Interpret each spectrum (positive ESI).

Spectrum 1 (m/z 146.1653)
[m_z=58.066, intensity=7, ann=C3H8N+ / m_z=72.081, intensity=100, ann=C4H10N+ from *CCCCN / m_z=75.092, intensity=5, ann=C3H11N2+ / m_z=84.081, intensity=13 / m_z=112.112, intensity=26 / m_z=129.139, intensity=7, ann=C7H17N2+ / m_z=146.165, intensity=4, ann=C7H20N3+ (precursor)]
spermidine, NCCCCNCCCN; C7H19N3, [M+H]+. No standard was run. Confidence 0.95. Energy setting: 30.
Structure candidates for C7H19N3 [M+H]+, most likely first: spermidine, NCCCCNCCCN, p=0.95; other, p=0.05

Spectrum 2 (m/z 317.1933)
[m_z=60.056, intensity=3 / m_z=70.066, intensity=22, ann=C4H8N+ / m_z=84.081, intensity=6, ann=C5H10N+ / m_z=88.087, intensity=5, ann=C3H10N3+ / m_z=89.071, intensity=2, ann=C3H9N2O+ / m_z=112.087, intensity=4, ann=C5H10N3+ / m_z=113.071, intensity=2, ann=C5H9N2O+ / m_z=114.066, intensity=2, ann=C4H8N3O+ / m_z=115.087, intensity=5, ann=C5H11N2O+ / m_z=129.102, intensity=5, ann=C6H13N2O+ / m_z=141.102, intensity=2, ann=C7H13N2O+ / m_z=169.108, intensity=2, ann=C7H13N4O+ / m_z=175.119, intensity=5, ann=C6H15N4O2+ / m_z=183.124, intensity=2, ann=C8H15N4O+ / m_z=187.107, intensity=4, ann=C8H15N2O3+ / m_z=211.119, intensity=8, ann=C9H15N4O2+ / m_z=228.145, intensity=3, ann=C9H18N5O2+ / m_z=229.129, intensity=5, ann=C9H17N4O3+ / m_z=246.156, intensity=16, ann=C9H20N5O3+ / m_z=272.135, intensity=5, ann=C10H18N5O4+ / m_z=300.166, intensity=4 / m_z=317.193, intensity=100, ann=C12H25N6O4+ (precursor)]
Likely formula C12H24N6O4 ([M+H]+, ion C12H25N6O4+). Confidence 0.96. Energy setting: 30.

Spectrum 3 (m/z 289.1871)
[m_z=72.081, intensity=2 / m_z=84.081, intensity=97, ann=C5H10N+ / m_z=101.108, intensity=7, ann=C5H13N2+ / m_z=115.087, intensity=6, ann=C5H11N2O+ / m_z=129.102, intensity=100, ann=C6H13N2O+ / m_z=130.086, intensity=10, ann=C6H12NO2+ / m_z=143.081, intensity=3 / m_z=147.113, intensity=13, ann=C6H15N2O2+ / m_z=155.118, intensity=5, ann=C8H15N2O+ / m_z=183.113, intensity=6, ann=C9H15N2O2+ / m_z=200.139, intensity=16, ann=C9H18N3O2+ / m_z=201.123, intensity=2 / m_z=218.150, intensity=10, ann=C9H20N3O3+ / m_z=272.160, intensity=3 / m_z=289.187, intensity=75, ann=C12H25N4O4+ (precursor)]
Likely formula C12H24N4O4 ([M+H]+, ion C12H25N4O4+). Confidence 0.96. Energy setting: 30.
Structure candidates for C12H24N4O4 [M+H]+, most likely first: alanylalanyllysine, CC(N)C(=O)NC(C)C(=O)NC(CCCCN)C(=O)O, p=0.42; other, p=0.58

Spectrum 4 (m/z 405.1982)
[m_z=56.050, intensity=2 / m_z=70.066, intensity=6, ann=C4H8N+ / m_z=84.045, intensity=42, ann=C4H6NO+ / m_z=84.081, intensity=72, ann=C5H10N+ / m_z=101.108, intensity=3 / m_z=102.055, intensity=22, ann=C4H8NO2+ / m_z=110.071, intensity=2 / m_z=129.066, intensity=7, ann=C5H9N2O2+ / m_z=129.102, intensity=48, ann=C6H13N2O+ / m_z=130.086, intensity=52, ann=C6H12NO2+ / m_z=147.113, intensity=43, ann=C6H15N2O2+ / m_z=167.081, intensity=12, ann=C8H11N2O2+ / m_z=168.065, intensity=4 / m_z=195.076, intensity=12, ann=C9H11N2O3+ / m_z=213.086, intensity=8, ann=C9H13N2O4+ / m_z=231.097, intensity=11, ann=C9H15N2O5+ / m_z=240.134, intensity=5, ann=C11H18N3O3+ / m_z=241.081, intensity=7, ann=C10H13N2O5+ / m_z=258.145, intensity=14, ann=C11H20N3O4+ / m_z=276.155, intensity=9, ann=C11H22N3O5+ / m_z=387.187, intensity=100, ann=C16H27N4O7+ / m_z=405.197, intensity=87, ann=C16H29N4O8+ (precursor)]
Likely formula C16H28N4O8 ([M+H]+, ion C16H29N4O8+). Class: Polypeptides. Confidence 0.99. Energy setting: 30.

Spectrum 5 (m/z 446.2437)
[m_z=56.050, intensity=4, ann=C3H6N+ / m_z=70.066, intensity=74, ann=C4H8N+ / m_z=84.081, intensity=37, ann=C5H10N+ / m_z=86.097, intensity=2 / m_z=101.108, intensity=6, ann=C5H13N2+ / m_z=104.053, intensity=15, ann=C4H10NS+ / m_z=110.071, intensity=2 / m_z=116.070, intensity=2 / m_z=127.086, intensity=4, ann=C6H11N2O+ / m_z=129.102, intensity=38, ann=C6H13N2O+ / m_z=130.069, intensity=11, ann=C6H12NS+ / m_z=130.086, intensity=14, ann=C6H12NO2+ / m_z=141.102, intensity=2 / m_z=147.113, intensity=23, ann=C6H15N2O2+ / m_z=158.063, intensity=2 / m_z=175.090, intensity=11, ann=C7H15N2OS+ / m_z=203.085, intensity=2 / m_z=209.128, intensity=4, ann=C11H17N2O2+ / m_z=226.155, intensity=16, ann=C11H20N3O2+ / m_z=244.165, intensity=62, ann=C11H22N3O3+ / m_z=315.202, intensity=3 / m_z=446.242, intensity=100, ann=C19H36N5O5S+ (precursor)]
Likely formula C19H35N5O5S ([M+H]+, ion C19H36N5O5S+). Class: Polypeptides. Confidence 0.98. Energy setting: 30.
Structure candidates for C19H35N5O5S [M+H]+, most likely first: CSCCC(N)C(=O)NC(C)C(=O)N1CCCC1C(=O)NC(CCCCN)C(=O)O (in silico), p=0.23; other, p=0.77

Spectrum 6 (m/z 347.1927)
[m_z=84.045, intensity=5 / m_z=84.081, intensity=38, ann=C5H10N+ / m_z=86.097, intensity=2 / m_z=101.108, intensity=2, ann=C5H13N2+ / m_z=102.055, intensity=21, ann=C4H8NO2+ / m_z=127.086, intensity=2 / m_z=128.070, intensity=2 / m_z=129.102, intensity=30, ann=C6H13N2O+ / m_z=130.086, intensity=32, ann=C6H12NO2+ / m_z=138.055, intensity=2 / m_z=147.113, intensity=43, ann=C6H15N2O2+ / m_z=155.081, intensity=10 / m_z=157.097, intensity=1 / m_z=173.092, intensity=27, ann=C7H13N2O3+ / m_z=173.128, intensity=1 / m_z=201.087, intensity=8, ann=C8H13N2O4+ / m_z=222.123, intensity=1 / m_z=240.134, intensity=3 / m_z=258.144, intensity=9, ann=C11H20N3O4+ / m_z=276.155, intensity=5, ann=C11H22N3O5+ / m_z=329.181, intensity=1 / m_z=347.192, intensity=100, ann=C14H27N4O6+ (precursor)]
Level 3: related to the [M+H]+ ion of alanylprolyllysine, CC(N)C(=O)N1CCCC1C(=O)NC(CCCCN)C(=O)O, with +O2 (+31.9898 Da). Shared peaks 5, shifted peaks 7. Formula C14H26N4O6, [M+H]+. Most simply two more oxygens, position undetermined. Treat the relationship as a lead only. Energy setting: 30.

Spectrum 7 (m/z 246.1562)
[m_z=60.056, intensity=19 / m_z=70.066, intensity=64, ann=C4H8N+ / m_z=72.081, intensity=1 / m_z=112.087, intensity=10, ann=C5H10N3+ / m_z=114.066, intensity=3, ann=C4H8N3O+ / m_z=115.087, intensity=2 / m_z=116.071, intensity=2 / m_z=140.082, intensity=2 / m_z=157.108, intensity=4, ann=C6H13N4O+ / m_z=158.092, intensity=5, ann=C6H12N3O2+ / m_z=170.081, intensity=4 / m_z=175.119, intensity=20, ann=C6H15N4O2+ / m_z=183.124, intensity=1 / m_z=186.124, intensity=8, ann=C8H16N3O2+ / m_z=187.108, intensity=13, ann=C8H15N2O3+ / m_z=212.103, intensity=2 / m_z=229.129, intensity=23, ann=C9H17N4O3+ / m_z=246.156, intensity=100, ann=C9H20N5O3+ (precursor)]
Likely formula C9H19N5O3 ([M+H]+, ion C9H20N5O3+). Class: Carboxylic acids and derivatives. Confidence 0.98. Energy setting: 30.
Structure candidates for C9H19N5O3 [M+H]+, most likely first: Arginylalanine, CC(NC(=O)C(N)CCCNC(=N)N)C(=O)O, p=0.42; alanylarginine, CC(N)C(=O)NC(CCCN=C(N)N)C(=O)O, p=0.05; other, p=0.53

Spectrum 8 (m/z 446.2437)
[m_z=56.050, intensity=4, ann=C3H6N+ / m_z=70.066, intensity=80, ann=C4H8N+ / m_z=84.045, intensity=2 / m_z=84.081, intensity=41, ann=C5H10N+ / m_z=86.097, intensity=4, ann=C5H12N+ / m_z=101.108, intensity=7, ann=C5H13N2+ / m_z=104.053, intensity=11, ann=C4H10NS+ / m_z=107.870, intensity=2 / m_z=110.071, intensity=4, ann=C5H8N3+ / m_z=127.087, intensity=3, ann=C6H11N2O+ / m_z=129.102, intensity=41, ann=C6H13N2O+ / m_z=130.068, intensity=11, ann=C6H12NS+ / m_z=130.086, intensity=13, ann=C6H12NO2+ / m_z=141.103, intensity=2 / m_z=147.113, intensity=26, ann=C6H15N2O2+ / m_z=175.090, intensity=9, ann=C7H15N2OS+ / m_z=209.128, intensity=4, ann=C11H17N2O2+ / m_z=226.155, intensity=18, ann=C11H20N3O2+ / m_z=227.138, intensity=3, ann=C11H19N2O3+ / m_z=244.165, intensity=71, ann=C11H22N3O3+ / m_z=315.203, intensity=4, ann=C14H27N4O4+ / m_z=446.242, intensity=100, ann=C19H36N5O5S+ (precursor)]
Likely formula C19H35N5O5S ([M+H]+, ion C19H36N5O5S+). Class: Polypeptides. Confidence 0.98. Energy setting: 30.
Structure candidates for C19H35N5O5S [M+H]+, most likely first: CSCCC(N)C(=O)NC(C)C(=O)N1CCCC1C(=O)NC(CCCCN)C(=O)O (in silico), p=0.23; other, p=0.77

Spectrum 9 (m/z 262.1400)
[m_z=84.081, intensity=100, ann=C5H10N+ / m_z=88.040, intensity=14, ann=C3H6NO2+ / m_z=101.108, intensity=8, ann=C5H13N2+ / m_z=111.092, intensity=3 / m_z=129.102, intensity=56, ann=C6H13N2O+ / m_z=130.086, intensity=44, ann=C6H12NO2+ / m_z=139.086, intensity=3 / m_z=147.113, intensity=46, ann=C6H15N2O2+ / m_z=157.097, intensity=5, ann=C7H13N2O2+ / m_z=184.108, intensity=5, ann=C8H14N3O2+ / m_z=199.108, intensity=2 / m_z=209.092, intensity=9, ann=C10H13N2O3+ / m_z=226.118, intensity=8, ann=C10H16N3O3+ / m_z=227.102, intensity=5, ann=C10H15N2O4+ / m_z=244.129, intensity=7, ann=C10H18N3O4+ / m_z=245.113, intensity=13, ann=C10H17N2O5+ / m_z=262.139, intensity=68, ann=C10H20N3O5+ (precursor)]
Likely formula C10H19N3O5 ([M+H]+, ion C10H20N3O5+). Class: Carboxylic acids and derivatives. Confidence 0.97. Energy setting: 30.
Structure candidates for C10H19N3O5 [M+H]+, most likely first: Aspartylysine, NCCCCC(NC(=O)CC(N)C(=O)O)C(=O)O, p=0.48; Alpha-Aspartyl-lysine, NCCCCC(NC(=O)C(N)CC(=O)O)C(=O)O, p=0.03; other, p=0.49

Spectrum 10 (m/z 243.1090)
[m_z=83.061, intensity=3 / m_z=84.081, intensity=2 / m_z=86.097, intensity=3 / m_z=93.045, intensity=2 / m_z=110.071, intensity=100, ann=C5H8N3+ / m_z=138.066, intensity=4 / m_z=156.076, intensity=7, ann=C6H10N3O2+ / m_z=225.098, intensity=21, ann=C9H13N4O3+ / m_z=243.108, intensity=12, ann=C9H15N4O4+ (precursor)]
Ion formula C9H15N4O4+; adduct and structure open. Class: Carboxylic acids and derivatives. Confidence 1.00. Energy setting: 30.

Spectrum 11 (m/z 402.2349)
[m_z=56.050, intensity=2, ann=C3H6N+ / m_z=70.066, intensity=53, ann=C4H8N+ / m_z=84.081, intensity=57, ann=C5H10N+ / m_z=86.097, intensity=2 / m_z=101.107, intensity=3, ann=C5H13N2+ / m_z=110.071, intensity=8, ann=C5H8N3+ / m_z=111.074, intensity=2 / m_z=129.102, intensity=18, ann=C6H13N2O+ / m_z=141.102, intensity=22, ann=C7H13N2O+ / m_z=165.138, intensity=5, ann=C10H17N2+ / m_z=169.097, intensity=24, ann=C8H13N2O2+ / m_z=177.086, intensity=3, ann=C6H13N2O4+ / m_z=208.143, intensity=2 / m_z=209.128, intensity=6, ann=C11H17N2O2+ / m_z=226.154, intensity=8 / m_z=256.128, intensity=6 / m_z=262.154, intensity=5 / m_z=274.139, intensity=26 / m_z=279.181, intensity=7, ann=C13H27O6+ / m_z=297.191, intensity=3 / m_z=384.223, intensity=15 / m_z=402.233, intensity=100, ann=C17H32N5O6+ (precursor)]
Likely formula C17H31N5O6 ([M+H]+, ion C17H32N5O6+). Confidence 1.00. Energy setting: 30.
Structure candidates for C17H31N5O6 [M+H]+, most likely first: CC(NC(=O)C1CCCN1C(=O)C(N)CCCCN)C(=O)NC(CO)C(=O)O (in silico), p=0.24; other, p=0.76

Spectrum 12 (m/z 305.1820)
[m_z=56.050, intensity=2, ann=C3H6N+ / m_z=70.066, intensity=5 / m_z=74.061, intensity=4 / m_z=84.045, intensity=3 / m_z=84.081, intensity=100, ann=C5H10N+ / m_z=101.108, intensity=6, ann=C5H13N2+ / m_z=110.071, intensity=3 / m_z=129.102, intensity=85, ann=C6H13N2O+ / m_z=130.086, intensity=5, ann=C6H12NO2+ / m_z=147.113, intensity=6, ann=C6H15N2O2+ / m_z=151.086, intensity=2 / m_z=177.086, intensity=3 / m_z=186.123, intensity=9 / m_z=216.133, intensity=2 / m_z=230.149, intensity=3 / m_z=287.171, intensity=10 / m_z=288.155, intensity=4, ann=C12H22N3O5+ / m_z=305.181, intensity=67, ann=C12H25N4O5+ (precursor)]
Level 3: related to the [M+H]+ ion of Lysyl-serine, NCCCCC(N)C(=O)NC(CO)C(=O)O, with +C3H5NO (+71.0371 Da). (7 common, 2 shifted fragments) So [M+H]+ of C12H24N4O5. The scaffold is a hypothesis. Energy setting: 30.
